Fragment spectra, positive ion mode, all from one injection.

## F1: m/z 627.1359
pk 147.0433 100 <C9H7O2+>, pk 148.0470 13, pk 167.0339 7 <C8H7O4+>, pk 319.0448 66 <C15H11O8+>, pk 320.0492 11, pk 542.0089 11, pk 560.0175 6, pk 623.0287 9, pk 624.0334 96, pk 625.0306 14
-> Ion C30H27O15+, likely [M+H]+ of C30H26O15; structure open. (p = 0.98). Eluted at 257 s.
Possible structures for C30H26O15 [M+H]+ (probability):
6% O=C(C=Cc1ccc(O)cc1)OCC1OC(Oc2cc3oc(-c4ccc(O)c(O)c4)c(O)c(=O)c3c(O)c2O)C(O)C(O)C1O
4% O=C(C=Cc1ccc(O)cc1)OCC1OC(Oc2cc(-c3oc4cc(O)cc(O)c4c(=O)c3O)cc(O)c2O)C(O)C(O)C1O
90% none of these

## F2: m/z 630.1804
pk 139.0390 100 <C7H7O3+>, pk 140.0430 7, pk 151.0393 7 <C8H7O3+>, pk 169.0506 6 <C8H9O4+>, pk 181.0490 13 <C9H9O4+>, pk 289.0705 9 <C15H13O6+>, pk 307.0815 70 <C15H15O7+>, pk 308.0840 12, pk 329.0626 14, pk 363.0403 7
-> Composition C30H32NO14+; not identified further. (p = 0.94). Eluted at 93 s.

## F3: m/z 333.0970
pk 123.0449 25 <C7H7O2+>, pk 135.0445 12 <C8H7O2+ loss of C9H10O5>, pk 139.0388 61 <C7H7O3+ loss of C10H10O4>, pk 153.0575 10, pk 163.0393 24 <C9H7O3+ loss of C8H10O4>, pk 165.0545 100 <C9H9O3+ loss of C8H8O4>, pk 177.0540 15 <C10H9O3+ loss of C7H8O4>, pk 179.0697 8 <C10H11O3+ loss of C7H6O4>, pk 195.0676 18, pk 223.0605 15 <C11H11O5+ loss of C6H6O2>
-> Ion C17H17O7+, likely [M+H]+ of C17H16O7; structure open. (p = 0.97). Eluted at 205 s.

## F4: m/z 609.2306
pk 139.0378 3, pk 147.0445 12 <C9H7O2+>, pk 153.0225 3, pk 159.0406 5, pk 303.0478 3 <C13H12NaO7+>, pk 397.1301 4 <C22H21O7+>, pk 412.1489 53 <C21H25NaO7+•>, pk 413.1534 10, pk 607.2145 4, pk 609.2303 100 <precursor>
-> Ion C31H38NaO11+, likely [M+Na]+ of C31H38O11; structure open. (p = 0.98). Eluted at 276 s.
Possible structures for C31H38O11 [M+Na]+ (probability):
11% COc1cc(C(O)C(CO)Oc2c(OC)cc(C3Oc4c(OC)cc(CCCO)cc4C3CO)cc2OC)ccc1O
6% COc1cc(CC2COC(c3cc(OC)c(OC(CO)C(O)c4ccc(O)c(OC)c4)c(OC)c3)C2CO)ccc1O
3% COc1ccc(C(O)C(CO)Oc2c(OC)cc(C3Oc4c(OC)cc(CCCO)cc4C3CO)cc2OC)cc1O
80% none of these

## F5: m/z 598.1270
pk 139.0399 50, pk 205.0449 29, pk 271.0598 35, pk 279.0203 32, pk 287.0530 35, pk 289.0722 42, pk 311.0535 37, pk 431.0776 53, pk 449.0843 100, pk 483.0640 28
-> Not annotated. Eluted at 170 s.

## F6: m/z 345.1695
pk 121.0658 4 <C8H9O+>, pk 131.0499 19 <C9H7O+>, pk 137.0597 68 <C8H9O2+>, pk 138.0631 6, pk 151.0749 30 <C9H11O2+ loss of C11H14O3>, pk 163.0757 29 <C10H11O2+ loss of C10H14O3>, pk 175.0751 12 <C11H11O2+ loss of C9H14O3>, pk 177.0909 100 <C11H13O2+ loss of C9H12O3>, pk 178.0944 10, pk 195.1008 18 <C11H15O3+ loss of C9H10O2>
-> Ion C20H25O5+, likely [M+H]+ of C20H24O5; structure open. (p = 0.92). Eluted at 243 s.

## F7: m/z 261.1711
pk 103.0550 13 <C8H7+ loss of C6H14N4O>, pk 114.1031 5 <C5H12N3+ loss of C9H9NO>, pk 131.0493 100 <C9H7O+ loss of C5H14N4>, pk 132.0529 8, pk 201.1381 5 <C13H17N2+ loss of CH4N2O>, pk 202.1230 13 <C13H16NO+ loss of CH5N3>, pk 244.1440 3, pk 261.1703 4 <precursor>
-> Ion C14H21N4O+, likely [M+H]+ of C14H20N4O; structure open. (p = 0.98). Eluted at 221 s.
Possible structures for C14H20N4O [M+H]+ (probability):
23% N-[4-(diaminomethylideneamino)butyl]-3-phenylprop-2-enamide, N=C(N)NCCCCNC(=O)C=Cc1ccccc1 (in silico)
77% none of these

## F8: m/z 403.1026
pk 123.0448 31 <C7H7O2+>, pk 139.0389 62 <C7H7O3+>, pk 147.0442 11 <C9H7O2+>, pk 151.0387 100 <C8H7O3+>, pk 163.0383 22 <C9H7O3+>, pk 165.0572 12, pk 191.0341 13 <C10H7O4+>, pk 233.0433 15, pk 251.0547 39 <C12H11O6+ loss of C8H8O3>, pk 263.0552 13 <C13H11O6+ loss of C7H8O3>
-> Ion C20H19O9+, likely [M+H]+ of C20H18O9; structure open. (p = 0.96). Eluted at 204 s.
Possible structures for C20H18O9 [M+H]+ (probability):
15% O=C1COC(Cc2c(O)cc(O)c3c2OC(c2ccc(O)c(O)c2)C(O)C3)=C1O
10% O=C1COC(Cc2c(O)cc3c(c2O)CC(O)C(c2ccc(O)c(O)c2)O3)=C1O
75% none of these

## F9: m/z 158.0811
pk 84.0440 7 <C4H6NO+ loss of C3H6O2>, pk 85.0290 37 <C4H5O2+ loss of C3H7NO>, pk 95.0142 5, pk 111.0924 18, pk 112.0772 9, pk 130.0483 12, pk 130.0854 8 <C6H12NO2+ loss of CO>, pk 158.0809 100 <precursor>
-> Composition C7H12NO3+; not identified further. (p = 0.92). Eluted at 16 s.

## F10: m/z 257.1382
pk 103.0537 12 <C8H7+ loss of C5H14O5>, pk 105.0690 16 <C8H9+ loss of C5H12O5>, pk 122.0346 4, pk 131.0485 31 <C9H7O+ loss of C4H14O4>, pk 133.0655 29 <C9H9O+ loss of C4H12O4>, pk 137.0600 100 <C8H9O2+ loss of C5H12O3>, pk 138.0631 10, pk 139.0660 3, pk 165.0914 11 <C10H13O2+ loss of C3H8O3>, pk 175.0726 4
-> Ion C13H21O5+, likely [M+H]+ of C13H20O5; structure open. (p = 0.96). Eluted at 182 s.
Possible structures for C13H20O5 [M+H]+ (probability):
38% 2-[4-(3-Hydroxypropyl)-2-methoxyphenoxy]-1,3-propanediol, COc1cc(CCCO)ccc1OC(CO)CO
7% COc1cc(CCC(O)CC(O)CO)ccc1O (in silico)
3% 6-(3-hydroxy-4-methoxyphenyl)hexane-1,2,4-triol, COc1ccc(CCC(O)CC(O)CO)cc1O
52% none of these

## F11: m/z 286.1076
pk 130.0290 23, pk 183.0677 6, pk 211.0630 12 <C13H9NO2+•>, pk 239.0578 30 <C14H9NO3+•>, pk 240.0606 4, pk 254.0812 100 <C15H12NO3+ loss of CH4O>, pk 255.0850 13
-> Composition C16H16NO4+; not identified further. (p = 0.98). Eluted at 334 s.

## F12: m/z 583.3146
pk 121.1024 17, pk 123.1152 8, pk 135.1169 17 <C10H15+>, pk 151.1499 8, pk 191.0015 9 <C6H7O5S+>, pk 247.2444 52, pk 265.2520 100 <C18H33O+>, pk 266.2550 16, pk 339.2905 74 <C21H39O3+>, pk 340.2895 20
-> Ion C27H51O11S+, likely [M+H]+ of C27H50O11S; structure open. Class: Glycerolipids. (p = 0.93). Eluted at 429 s.

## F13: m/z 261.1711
pk 103.0540 15 <C8H7+ loss of C6H14N4O>, pk 114.1032 9 <C5H12N3+ loss of C9H9NO>, pk 131.0493 100 <C9H7O+ loss of C5H14N4>, pk 132.0524 9, pk 201.1391 4 <C13H17N2+ loss of CH4N2O>, pk 202.1234 14 <C13H16NO+ loss of CH5N3>, pk 203.1309 2, pk 244.1478 4, pk 261.1693 5 <precursor>
-> Ion C14H21N4O+, likely [M+H]+ of C14H20N4O; structure open. (p = 0.98). Eluted at 182 s.
Possible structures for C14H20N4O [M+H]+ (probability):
23% N-[4-(diaminomethylideneamino)butyl]-3-phenylprop-2-enamide, N=C(N)NCCCCNC(=O)C=Cc1ccccc1 (in silico)
77% none of these

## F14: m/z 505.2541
pk 176.9913 53, pk 195.0036 100 <C3H9NaO6P+>, pk 269.0419 18, pk 311.2569 57 <C17H36NaO3+ loss of C5H7O6P>, pk 312.2600 18, pk 313.2740 34 <C19H37O3+ loss of C3H6NaO6P>, pk 351.2465 8, pk 413.2051 19 <C19H35NaO6P+ loss of C3H8O3>, pk 431.2149 14, pk 505.2532 99 <precursor>
-> [M+Na]+ of LPG 16:1, C22H43O9P. (p = 0.95). Eluted at 418 s.

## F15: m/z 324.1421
pk 81.0703 20 <C6H9+>, pk 87.0465 7, pk 95.0851 11 <C7H11+>, pk 115.0389 30 <C5H7O3+>, pk 121.1018 6 <C9H13+>, pk 123.1164 100 <C9H15+>, pk 124.1192 6, pk 155.0318 73 <C5H8NaO4+ loss of C9H15NO2>, pk 277.1399 45, pk 279.1214 14 <C13H20NaO5+ loss of CH3NO>
-> Ion C14H23NNaO6+, likely [M+Na]+ of C14H23NO6; structure open. (p = 0.96). Eluted at 379 s.

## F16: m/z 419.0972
pk 139.0394 100 <C7H7O3+>, pk 140.0427 9, pk 151.0384 85 <C8H7O3+>, pk 152.0428 10, pk 163.0380 28, pk 181.0515 11, pk 205.0478 14, pk 233.0430 11, pk 251.0559 45 <C12H11O6+ loss of C8H8O4>, pk 319.0839 9
-> Composition C20H19O10+; not identified further. (p = 0.93). Eluted at 178 s.

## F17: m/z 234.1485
pk 81.0343 6 <C5H5O+ loss of C9H15NO>, pk 105.0331 5 <C7H5O+ loss of C7H15NO>, pk 118.0651 7 <C8H8N+ loss of C6H12O2>, pk 130.0645 6 <C9H8N+ loss of C5H12O2>, pk 132.0453 28 <C8H6NO+ loss of C6H14O>, pk 132.0782 14, pk 146.0598 100 <C9H8NO+ loss of C5H12O>, pk 147.0625 9, pk 160.0754 16 <C10H10NO+ loss of C4H10O>, pk 202.1224 58 <C13H16NO+ loss of CH4O>
-> Composition C14H20NO2+; not identified further. (p = 0.97). Eluted at 423 s.

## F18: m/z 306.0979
pk 122.0609 8 <C7H8NO+ loss of C8H8O5>, pk 135.0149 5, pk 138.0577 10, pk 139.0394 64 <C7H7O3+ loss of C8H9NO3>, pk 140.0410 6, pk 151.0386 10 <C8H7O3+ loss of C7H9NO3>, pk 163.0405 9, pk 168.0654 100 <C8H10NO3+ loss of C7H6O3>, pk 169.0706 13, pk 306.0984 33 <precursor>
-> Ion C15H16NO6+, likely [M+H]+ of C15H15NO6; structure open. (p = 0.95). Eluted at 32 s.
Possible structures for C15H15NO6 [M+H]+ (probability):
15% Nc1c(O)cc(C2Oc3cc(O)cc(O)c3CC2O)cc1O
4% Nc1cc(C2Oc3cc(O)cc(O)c3CC2O)cc(O)c1O (in silico)
81% none of these

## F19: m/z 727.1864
pk 127.0385 2, pk 147.0443 100 <C9H7O2+>, pk 148.0471 11, pk 165.0540 10 <C9H9O3+>, pk 261.0768 2, pk 287.0540 45 <C15H11O6+>, pk 288.0567 7, pk 291.0866 9 <C15H15O6+>, pk 309.0979 17 <C15H17O7+>, pk 310.1023 3
-> Composition C35H35O17+; not identified further. (p = 1.00). Eluted at 280 s.

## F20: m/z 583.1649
pk 121.0281 100 <C7H5O2+>, pk 163.0386 40 <C9H7O3+>, pk 291.0496 43 <C14H11O7+>, pk 309.0613 46 <C14H13O8+>, pk 345.0590 44, pk 363.0722 48 <C17H15O9+>, pk 375.0707 43 <C18H15O9+>, pk 379.0811 40, pk 393.0823 77 <C18H17O10+ loss of C8H14O5>, pk 411.0930 51 <C18H19O11+ loss of C8H12O4>
-> Ion C26H31O15+, likely [M+H]+ of C26H30O15; structure open. (p = 0.98). Eluted at 190 s.
Possible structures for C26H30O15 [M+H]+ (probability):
12% O=C(CC(=O)c1c(O)c(C2OCC(O)C(O)C2O)c(O)c(C2OC(CO)C(O)C(O)C2O)c1O)c1ccc(O)cc1
88% none of these

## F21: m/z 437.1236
pk 119.0500 4 <C8H7O+>, pk 123.0437 52 <C7H7O2+>, pk 124.0488 4, pk 135.0424 2, pk 139.0389 100 <C7H7O3+>, pk 140.0422 5, pk 147.0441 42 <C9H7O2+>, pk 148.0461 6, pk 151.0384 7 <C8H7O3+>, pk 273.0785 6
-> Ion C24H21O8+, likely [M+H]+ of C24H20O8; structure open. (p = 0.99). Eluted at 270 s.
Possible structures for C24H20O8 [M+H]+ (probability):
20% O=C(C=Cc1ccc(O)cc1)OC1Cc2c(O)cc(O)cc2OC1c1ccc(O)c(O)c1 (in silico)
80% none of these

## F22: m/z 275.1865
pk 103.0550 13 <C8H7+ loss of C7H16N4O>, pk 114.1011 2, pk 128.1186 7 <C6H14N3+ loss of C9H9NO>, pk 131.0494 100 <C9H7O+ loss of C6H16N4>, pk 132.0520 10, pk 201.1400 7, pk 202.1225 26 <C13H16NO+ loss of C2H7N3>, pk 203.1266 4, pk 219.1494 3, pk 275.1856 6 <precursor>
-> Ion C15H23N4O+, likely [M+H]+ of C15H22N4O; structure open. (p = 0.97). Eluted at 199 s.
Possible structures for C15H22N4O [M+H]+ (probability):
18% CNC(=N)NCCCCNC(=O)C=Cc1ccccc1 (in silico)
82% none of these

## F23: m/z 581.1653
pk 123.0443 24 <C7H7O2+>, pk 139.0391 79 <C7H7O3+>, pk 140.0424 6, pk 147.0440 7 <C9H7O2+>, pk 165.0549 19 <C9H9O3+>, pk 207.0652 9 <C11H11O4+>, pk 249.0763 3, pk 273.0771 4, pk 291.0864 100 <C15H15O6+>, pk 292.0902 16
-> Composition C30H29O12+; not identified further. (p = 1.00). Eluted at 185 s.

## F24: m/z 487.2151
pk 139.0392 23 <C7H7O3+>, pk 140.0407 2, pk 151.0405 1, pk 153.0185 1 <C7H5O4+>, pk 181.0502 4 <C9H9O4+>, pk 289.0730 1, pk 335.0934 9, pk 336.1017 2, pk 355.1762 4 <C18H27O7+ loss of C3H9NaO4>, pk 487.2146 100 <precursor>
-> Ion C21H36NaO11+, likely [M+Na]+ of C21H36O11; structure open. (p = 0.98). Eluted at 235 s.

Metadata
Source given for the study: food metagenome
Mass spectrometer: maXis
Material: food and beverage
Method: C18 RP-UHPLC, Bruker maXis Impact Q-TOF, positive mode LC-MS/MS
Extract: ethanol
Title: Global Foodomics dataset 3500
Accession: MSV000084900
